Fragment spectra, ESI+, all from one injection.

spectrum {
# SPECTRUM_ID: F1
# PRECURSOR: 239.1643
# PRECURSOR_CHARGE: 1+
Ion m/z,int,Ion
95.0856,1.00,C7H11+
175.1483,0.98,C13H19+ loss of CH2O2 + H2O
119.0857,0.89,C9H11+
109.1013,0.72,C8H13+
109.0650,0.63,C7H9O+
133.1013,0.59,C10H13+
81.0701,0.53,C6H9+
137.0963,0.48,C9H13O+
93.0700,0.46,C7H9+
123.0805,0.45,C8H11O+
147.1170,0.44,C11H15+ loss of C3H8O3
121.1013,0.36,C9H13+
91.0543,0.35,C7H7+
107.0856,0.34,C8H11+
221.1538,0.34,C14H21O2+ loss of H2O
105.0700,0.33,C8H9+
161.1327,0.32,C12H17+ loss of C2H6O3
85.0650,0.31,C5H9O+
}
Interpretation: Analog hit: Brassylic acid | O=C(O)CCCCCCCCCCCC(=O)O | [M+H-H2O]+ | delta +12.0000 | +C. That gives C14H23O3+. The link is tentative. It comes off at 10.1 min.

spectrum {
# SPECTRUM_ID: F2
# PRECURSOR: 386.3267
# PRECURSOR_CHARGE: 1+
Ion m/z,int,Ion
99.0442,1.00,C5H7O2+
386.3276,0.28,precursor
319.2276,0.22,
95.0857,0.10,C7H11+
109.1013,0.09,C8H13+
81.0702,0.08,C6H9+
301.2169,0.07,
107.0856,0.07,C8H11+
121.1013,0.07,C9H13+
93.0700,0.07,C7H9+
319.1909,0.06,
133.1014,0.06,C10H13+
337.2012,0.06,
147.1170,0.05,C11H15+
135.1170,0.05,C10H15+
157.0862,0.05,C8H13O3+
123.0805,0.05,C8H11O+
119.0856,0.05,C9H11+
}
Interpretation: The ion is C22H44NO4+. (p = 0.98). It comes off at 10.1 min.

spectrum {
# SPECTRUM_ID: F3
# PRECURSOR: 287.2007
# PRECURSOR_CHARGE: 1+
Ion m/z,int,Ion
287.2009,1.00,precursor
213.1641,0.88,C16H21+ loss of C3H6O2
252.2043,0.85,
255.2152,0.84,
95.0856,0.52,C7H11+
145.1013,0.52,C11H13+
171.1169,0.50,C13H15+
131.0857,0.48,C10H11+
227.1441,0.43,C16H19O+ loss of C3H8O
157.1014,0.41,C12H13+
81.0701,0.41,C6H9+
93.0700,0.39,C7H9+
143.0857,0.39,C11H11+
121.1013,0.38,C9H13+
117.0699,0.38,C9H9+
159.1171,0.36,C12H15+
119.0857,0.36,C9H11+
173.1328,0.35,C13H17+
}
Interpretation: The ion is C19H27O2+. (p = 0.93). It comes off at 10.1 min.

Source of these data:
Mass spectrometer: Q Exactive
Study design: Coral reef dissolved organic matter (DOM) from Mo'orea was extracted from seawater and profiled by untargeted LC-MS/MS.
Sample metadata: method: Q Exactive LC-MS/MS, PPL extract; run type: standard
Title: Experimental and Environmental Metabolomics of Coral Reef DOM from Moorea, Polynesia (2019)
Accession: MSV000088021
